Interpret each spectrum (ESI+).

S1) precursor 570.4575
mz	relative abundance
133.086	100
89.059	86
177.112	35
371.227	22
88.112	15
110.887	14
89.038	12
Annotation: Ion C29H64NO9+, likely [M+NH4]+ of C29H60O9; structure open. Class: Organooxygen compounds. RT 998 s. CE 30.
Structure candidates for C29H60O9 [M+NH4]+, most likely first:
CCCCCCCCCCCC(C)OCCOCCOCCOCCOCCOCCOCCOCCO 26%
CCCCCCCCCCCCCOCCOCCOCCOCCOCCOCCOCCOCCO 14%
CCCCCCCCCCC(CC)OCCOCCOCCOCCOCCOCCOCCOCCO (in silico) 4%
CCCCCCC(CCCCCC)OCCOCCOCCOCCOCCOCCOCCOCCO (in silico) 3%
not listed 53%
Peak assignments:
371.227: C16H35O9+
177.112: C8H17O4+
133.086: C6H13O3+
89.059: C4H9O2+
89.038: C7H5+

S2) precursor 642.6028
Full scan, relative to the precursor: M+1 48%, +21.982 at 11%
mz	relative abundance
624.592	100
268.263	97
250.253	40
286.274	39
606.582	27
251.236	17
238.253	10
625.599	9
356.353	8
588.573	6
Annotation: Lipid Cer 39:0;O4 (C39H79NO5, [M+H]+); chains and positions are not fixed. RT 998 s. CE 30.
Peak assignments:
624.592: C39H78NO4+ (H2O lost)
606.582: C39H76NO3+ (2 H2O lost)
356.353: C22H46NO2+
286.274: C17H36NO2+
268.263: C17H34NO+
251.236: C17H31O+
250.253: C17H32N+
238.253: C16H32N+

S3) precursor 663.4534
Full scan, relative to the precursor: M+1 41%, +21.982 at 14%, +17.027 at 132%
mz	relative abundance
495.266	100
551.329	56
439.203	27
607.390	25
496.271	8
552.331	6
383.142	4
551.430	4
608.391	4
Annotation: Level 2: Tris(2,4-di-tert-butylphenyl)phosphate | C42H63O4P | [M+H]+ | CC(C)(C)c1ccc(OP(=O)(Oc2ccc(C(C)(C)C)cc2C(C)(C)C)Oc2ccc(C(C)(C)C)cc2C(C)(C)C)c(C(C)(C)C)c1. RT 1000 s. CE 30.
Peak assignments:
607.390: C38H56O4P+ (C4H8 lost)
551.329: C34H48O4P+
495.266: C30H40O4P+
439.203: C26H32O4P+

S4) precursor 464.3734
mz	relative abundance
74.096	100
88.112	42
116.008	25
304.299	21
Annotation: The ion is C28H50NO4+. RT 1000 s. CE 30.
Peak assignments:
304.299: C21H38N+
88.112: C5H14N+
74.096: C4H12N+

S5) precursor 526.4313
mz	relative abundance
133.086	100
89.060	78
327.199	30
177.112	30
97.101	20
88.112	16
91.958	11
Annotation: Ion C27H60NO8+, likely [M+NH4]+ of C27H56O8; structure open. Class: Organooxygen compounds. RT 1001 s. CE 30.
Structure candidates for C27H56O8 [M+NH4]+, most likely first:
CCCCCCCCCCCCCOCCOCCOCCOCCOCCOCCOCCO 19%
CCCCCCCCCCCC(C)OCCOCCOCCOCCOCCOCCOCCO (in silico) 10%
not listed 71%
Peak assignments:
97.101: C7H13+

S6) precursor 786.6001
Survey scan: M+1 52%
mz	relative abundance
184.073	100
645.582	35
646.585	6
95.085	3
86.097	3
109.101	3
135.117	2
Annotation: The ion is C44H85NO8P+. Class: Glycerophospholipids. RT 1001 s. CE 30.
Peak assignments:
645.582: C42H77O4+
184.073: C5H15NO4P+

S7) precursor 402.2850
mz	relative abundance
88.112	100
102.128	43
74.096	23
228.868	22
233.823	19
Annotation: The ion is C21H40NO6+. RT 1001 s. CE 30.
Peak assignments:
102.128: C6H16N+
88.112: C5H14N+
74.096: C4H12N+

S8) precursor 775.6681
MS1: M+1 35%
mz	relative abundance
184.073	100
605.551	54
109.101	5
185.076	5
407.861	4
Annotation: Fragments are those of a sphingomyelin. Mass fits SM 39:0;O2, C44H91N2O6P, as [M+H]+. Sum composition; the individual chains are not resolved. RT 1002 s. CE 30.
Peak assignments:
184.073: C5H15NO4P+
109.101: C8H13+

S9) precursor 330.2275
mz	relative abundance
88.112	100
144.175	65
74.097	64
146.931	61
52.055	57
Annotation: The ion is C17H32NO5+. RT 1002 s. CE 30.
Structure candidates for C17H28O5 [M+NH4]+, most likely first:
Arteether, CCOC1OC2OC3(C)CCC4C(C)CCC(C1C)C24OO3 26%
not listed 74%
Peak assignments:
144.175: C9H22N+
88.112: C5H14N+
74.097: C4H12N+

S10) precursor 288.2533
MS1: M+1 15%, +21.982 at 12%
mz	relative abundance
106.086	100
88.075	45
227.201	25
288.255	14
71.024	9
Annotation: [M+H]+ of C16H33NO3: Lauryl diethanolamide, CCCCCCCCCCCC(=O)N(CCO)CCO, or an isomer much like it. Class: Fatty Acyls. RT 1002 s. CE 30.
Structure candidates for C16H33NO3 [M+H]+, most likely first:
Lauryl diethanolamide, CCCCCCCCCCCC(=O)N(CCO)CCO 16%
not listed 84%
Peak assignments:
288.255: C16H34NO3+ precursor
227.201: C14H27O2+ (C2H7NO lost)
106.086: C4H12NO2+
88.075: C4H10NO+

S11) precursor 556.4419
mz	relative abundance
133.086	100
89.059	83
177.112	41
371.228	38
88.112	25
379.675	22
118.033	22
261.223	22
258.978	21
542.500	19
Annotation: The ion is C28H62NO9+. Class: Organooxygen compounds. RT 1003 s. CE 30.
Peak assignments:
371.228: C16H35O9+
177.112: C8H17O4+
133.086: C6H13O3+
89.059: C4H9O2+

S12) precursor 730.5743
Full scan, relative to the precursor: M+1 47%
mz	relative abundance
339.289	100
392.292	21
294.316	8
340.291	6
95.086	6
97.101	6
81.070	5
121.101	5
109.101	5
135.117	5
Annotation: The ion is C41H81NO7P+. Class: Glycerophospholipids. RT 1004 s. CE 30.
Peak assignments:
392.292: C20H43NO4P+
339.289: C21H39O3+
294.316: C20H40N+
135.117: C10H15+
121.101: C9H13+
109.101: C8H13+
97.101: C7H13+
95.086: C7H11+
81.070: C6H9+

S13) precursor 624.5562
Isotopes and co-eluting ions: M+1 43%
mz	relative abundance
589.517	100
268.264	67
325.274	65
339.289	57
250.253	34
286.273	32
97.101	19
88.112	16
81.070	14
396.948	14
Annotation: The ion is C38H74NO5+. Class: Glycerolipids. RT 1004 s. CE 30.
Peak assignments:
589.517: C38H69O4+ (H2O + NH3 lost)
339.289: C21H39O3+
325.274: C20H37O3+
286.273: C17H36NO2+
250.253: C17H32N+
97.101: C7H13+
81.070: C6H9+

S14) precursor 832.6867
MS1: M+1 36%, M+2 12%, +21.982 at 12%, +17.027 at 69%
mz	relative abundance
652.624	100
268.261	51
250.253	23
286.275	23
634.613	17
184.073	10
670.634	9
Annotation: Ion C47H94NO10+, likely [M+H]+ of C47H93NO10; structure open. Class: Sphingolipids. RT 1004 s. CE 30.
Peak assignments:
670.634: C41H84NO5+
652.624: C41H82NO4+
634.613: C41H80NO3+
250.253: C17H32N+
184.073: C9H12O4+•

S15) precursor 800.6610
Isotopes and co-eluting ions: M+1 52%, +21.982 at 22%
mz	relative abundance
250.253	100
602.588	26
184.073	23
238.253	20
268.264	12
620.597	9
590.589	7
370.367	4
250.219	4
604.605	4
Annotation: Lipid HexCer 40:1;O3 (C46H89NO9, [M+H]+); chains and positions are not fixed. RT 1004 s. CE 30.
Peak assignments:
620.597: C40H78NO3+
602.588: C40H76NO2+
370.367: C23H48NO2+
250.253: C17H32N+
238.253: C16H32N+
184.073: C9H12O4+•

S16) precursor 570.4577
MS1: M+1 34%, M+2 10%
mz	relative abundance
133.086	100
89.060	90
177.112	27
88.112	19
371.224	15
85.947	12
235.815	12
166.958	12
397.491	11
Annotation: Ion C29H64NO9+, likely [M+NH4]+ of C29H60O9; structure open. Class: Organooxygen compounds. RT 1004 s. CE 30.
Structure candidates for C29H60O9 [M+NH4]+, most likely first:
CCCCCCCCCCCC(C)OCCOCCOCCOCCOCCOCCOCCOCCO 26%
CCCCCCCCCCCCCOCCOCCOCCOCCOCCOCCOCCOCCO 14%
CCCCCCCCCCC(CC)OCCOCCOCCOCCOCCOCCOCCOCCO (in silico) 4%
CCCCCCC(CCCCCC)OCCOCCOCCOCCOCCOCCOCCOCCO (in silico) 3%
not listed 53%
Peak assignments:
177.112: C8H17O4+
133.086: C6H13O3+
89.060: C4H9O2+

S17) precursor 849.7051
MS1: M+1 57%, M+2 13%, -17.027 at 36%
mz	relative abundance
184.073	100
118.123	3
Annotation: The ion is C47H98N2O8P+. Class: Glycerophospholipids. RT 1005 s. CE 30.
Peak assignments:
184.073: C5H15NO4P+

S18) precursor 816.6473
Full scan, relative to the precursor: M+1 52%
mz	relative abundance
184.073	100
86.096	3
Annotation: Ion C46H91NO8P+, likely [M+H]+ of C46H90NO8P; structure open. RT 1006 s. CE 30.
Peak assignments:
184.073: C5H15NO4P+

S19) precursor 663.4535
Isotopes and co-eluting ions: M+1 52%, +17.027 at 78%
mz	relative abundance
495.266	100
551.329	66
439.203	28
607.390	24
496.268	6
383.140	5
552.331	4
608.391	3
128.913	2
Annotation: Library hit: Tris(2,4-di-tert-butylphenyl)phosphate; C42H63O4P; [M+H]+; C(C)(C)(C)c1cc(C(C)(C)C)ccc1OP(=O)(Oc1ccc(C(C)(C)C)cc1C(C)(C)C)Oc1ccc(C(C)(C)C)cc1C(C)(C)C. Compound class: Organic acids and derivatives > Organic phosphoric acids and derivatives. RT 1006 s. CE 30.
Peak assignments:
607.390: C38H56O4P+ (C4H8 lost)
495.266: C30H40O4P+
439.203: C26H32O4P+
383.140: C22H24O4P+

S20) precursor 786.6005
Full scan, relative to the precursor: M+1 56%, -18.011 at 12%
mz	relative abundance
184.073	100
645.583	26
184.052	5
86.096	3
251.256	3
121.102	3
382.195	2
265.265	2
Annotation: The ion is C44H85NO8P+. RT 1007 s. CE 30.
Peak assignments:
184.073: C5H15NO4P+

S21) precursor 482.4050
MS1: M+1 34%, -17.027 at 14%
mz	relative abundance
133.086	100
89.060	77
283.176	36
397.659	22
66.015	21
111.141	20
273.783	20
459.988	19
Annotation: Ion C25H56NO7+, likely [M+NH4]+ of C25H52O7; structure open. Class: Organooxygen compounds. RT 1007 s. CE 30.
Structure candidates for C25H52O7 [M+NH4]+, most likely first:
CCCCCCCCCCCCCOCCOCCOCCOCCOCCOCCO 30%
CCCCCCCCCCCC(C)OCCOCCOCCOCCOCCOCCO (in silico) 4%
CC(C)CCCCCCCCCCOCCOCCOCCOCCOCCOCCO 3%
not listed 63%
Peak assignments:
283.176: C12H27O7+

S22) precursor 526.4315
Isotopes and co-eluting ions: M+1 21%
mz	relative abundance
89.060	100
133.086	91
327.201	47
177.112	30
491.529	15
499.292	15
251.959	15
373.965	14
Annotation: Ion C27H60NO8+, likely [M+NH4]+ of C27H56O8; structure open. RT 1007 s. CE 30.
Structure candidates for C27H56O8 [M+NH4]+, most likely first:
CCCCCCCCCCCCCOCCOCCOCCOCCOCCOCCOCCO 19%
CCCCCCCCCCCC(C)OCCOCCOCCOCCOCCOCCOCCO (in silico) 10%
not listed 71%
Peak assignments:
327.201: C14H31O8+

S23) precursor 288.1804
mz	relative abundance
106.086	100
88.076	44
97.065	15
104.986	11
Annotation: The ion is C14H26NO5+. RT 1008 s. CE 30.
Peak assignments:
106.086: C4H12NO2+
97.065: C6H9O+
88.076: C4H10NO+

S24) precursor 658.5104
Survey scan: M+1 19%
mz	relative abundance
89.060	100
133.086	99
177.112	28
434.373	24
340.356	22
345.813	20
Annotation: Ion C33H72NO11+, likely [M+NH4]+ of C33H68O11; structure open. Class: Organooxygen compounds. RT 1009 s. CE 30.
Structure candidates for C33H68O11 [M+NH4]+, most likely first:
C13-Alcohol-10-ethoxylate, CCCCCCCCCCCCCOCCOCCOCCOCCOCCOCCOCCOCCOCCOCCO 30%
CC(C)CCCCCCCCCCOCCOCCOCCOCCOCCOCCOCCOCCOCCOCCO 4%
not listed 66%
Peak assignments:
177.112: C8H17O4+
133.086: C6H13O3+
89.060: C4H9O2+

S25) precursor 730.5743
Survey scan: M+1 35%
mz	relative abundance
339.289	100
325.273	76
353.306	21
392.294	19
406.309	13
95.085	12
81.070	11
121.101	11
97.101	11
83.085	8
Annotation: Ion C41H81NO7P+, likely [M+H]+ of C41H80NO7P; structure open. Class: Glycerophospholipids. RT 1010 s. CE 30.
Peak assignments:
406.309: C21H45NO4P+
392.294: C27H38NO+
339.289: C21H39O3+
325.273: C20H37O3+
121.101: C9H13+
97.101: C7H13+
95.085: C7H11+
83.085: C6H11+
81.070: C6H9+

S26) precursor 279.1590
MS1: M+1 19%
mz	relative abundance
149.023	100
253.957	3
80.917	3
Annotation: The ion is C16H23O4+. RT 1010 s. CE 30.
Structure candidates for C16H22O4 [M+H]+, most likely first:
Dibutyl phthalate, CCCCOC(=O)c1ccccc1C(=O)OCCCC 26%
Octyl hydrogen phthalate, CCCCCCCCOC(=O)c1ccccc1C(=O)O 6%
Diisobutyl phthalate, CC(C)COC(=O)c1ccccc1C(=O)OCC(C)C 6%
not listed 62%
Peak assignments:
149.023: C8H5O3+

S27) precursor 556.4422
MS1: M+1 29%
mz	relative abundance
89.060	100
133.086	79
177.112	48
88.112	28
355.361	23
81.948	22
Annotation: The ion is C28H62NO9+. Class: Organooxygen compounds. RT 1010 s. CE 30.
Peak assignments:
177.112: C8H17O4+
133.086: C6H13O3+
89.060: C4H9O2+

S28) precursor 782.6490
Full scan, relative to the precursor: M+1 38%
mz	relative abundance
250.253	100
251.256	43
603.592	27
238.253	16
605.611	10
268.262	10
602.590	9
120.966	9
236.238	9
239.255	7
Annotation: Ion C46H88NO8+, likely [M+H]+ of C46H87NO8; structure open. RT 1011 s. CE 30.
Peak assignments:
250.253: C17H32N+
238.253: C16H32N+

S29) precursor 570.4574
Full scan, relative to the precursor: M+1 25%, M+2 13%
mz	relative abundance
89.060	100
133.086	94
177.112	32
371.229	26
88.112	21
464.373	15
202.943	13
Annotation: The ion is C29H64NO9+. RT 1011 s. CE 30.
Peak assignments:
177.112: C8H17O4+
133.086: C6H13O3+
89.060: C4H9O2+

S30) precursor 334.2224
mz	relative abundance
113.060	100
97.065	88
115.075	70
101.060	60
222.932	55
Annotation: The ion is C16H32NO6+. RT 1012 s. CE 30.
Peak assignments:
115.075: C6H11O2+
113.060: C6H9O2+
101.060: C5H9O2+
97.065: C6H9O+

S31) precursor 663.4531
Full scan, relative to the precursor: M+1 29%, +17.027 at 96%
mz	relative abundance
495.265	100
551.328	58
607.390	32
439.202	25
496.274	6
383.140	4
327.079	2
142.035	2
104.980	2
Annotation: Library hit: Tris(2,4-di-tert-butylphenyl)phosphate; C42H63O4P; [M+H]+; CC(C)(C)c1ccc(OP(=O)(Oc2ccc(C(C)(C)C)cc2C(C)(C)C)Oc2ccc(C(C)(C)C)cc2C(C)(C)C)c(C(C)(C)C)c1. RT 1012 s. CE 30.
Peak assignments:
607.390: C38H56O4P+ (C4H8 lost)
551.328: C34H48O4P+
495.265: C30H40O4P+
439.202: C26H32O4P+
383.140: C22H24O4P+

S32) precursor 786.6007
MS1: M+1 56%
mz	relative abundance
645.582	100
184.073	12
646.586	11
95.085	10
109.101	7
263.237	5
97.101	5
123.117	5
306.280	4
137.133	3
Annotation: The ion is C44H85NO8P+. Class: Glycerophospholipids. RT 1013 s. CE 30.
Peak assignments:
645.582: C42H77O4+
263.237: C18H31O+
184.073: C5H15NO4P+
123.117: C9H15+
109.101: C8H13+
97.101: C7H13+
95.085: C7H11+

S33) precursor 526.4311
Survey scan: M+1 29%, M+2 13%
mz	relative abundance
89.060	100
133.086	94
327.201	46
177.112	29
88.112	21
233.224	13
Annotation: The ion is C27H60NO8+. RT 1013 s. CE 30.
Peak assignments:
327.201: C14H31O8+

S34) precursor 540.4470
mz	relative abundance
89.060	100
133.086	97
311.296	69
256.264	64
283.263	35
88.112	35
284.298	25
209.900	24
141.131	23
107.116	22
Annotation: The ion is C28H62NO8+. Class: Organooxygen compounds. RT 1013 s. CE 30.
Peak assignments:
283.263: C18H35O2+
256.264: C16H34NO+

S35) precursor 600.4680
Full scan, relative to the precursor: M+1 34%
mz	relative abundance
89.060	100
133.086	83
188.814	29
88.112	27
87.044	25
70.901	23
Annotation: The ion is C30H66NO10+. Class: Organooxygen compounds. RT 1014 s. CE 30.
Peak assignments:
133.086: C6H13O3+
89.060: C4H9O2+
87.044: C4H7O2+

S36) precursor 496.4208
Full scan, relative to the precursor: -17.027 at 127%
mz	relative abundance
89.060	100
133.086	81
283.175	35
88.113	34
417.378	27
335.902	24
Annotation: The ion is C26H58NO7+. RT 1014 s. CE 30.
Peak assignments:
283.175: C12H27O7+

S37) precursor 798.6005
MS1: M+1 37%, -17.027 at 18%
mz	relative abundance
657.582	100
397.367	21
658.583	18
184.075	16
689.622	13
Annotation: The ion is C45H85NO8P+. Class: Glycerophospholipids. RT 1015 s. CE 30.
Peak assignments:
657.582: C43H77O4+
397.367: C25H49O3+
184.075: C12H10NO+

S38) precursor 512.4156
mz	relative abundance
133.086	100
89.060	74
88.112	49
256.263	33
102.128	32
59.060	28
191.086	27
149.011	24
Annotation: The ion is C26H58NO8+. Class: Organooxygen compounds. RT 1015 s. CE 30.
Peak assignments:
256.263: C16H34NO+
133.086: C6H13O3+
89.060: C4H9O2+

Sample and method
Sample origin: Caenorhabditis elegans
MS platform: Thermo Orbitrap ID-X Tribrid
Time: day 1 adult
Material: whole worms (day 1 adults)
Method: positive mode lipidomics, C18
Medium: NGM plates with OP50, 51 mM NaCl
Genotype: osm-8(dr170) mutant
Sample: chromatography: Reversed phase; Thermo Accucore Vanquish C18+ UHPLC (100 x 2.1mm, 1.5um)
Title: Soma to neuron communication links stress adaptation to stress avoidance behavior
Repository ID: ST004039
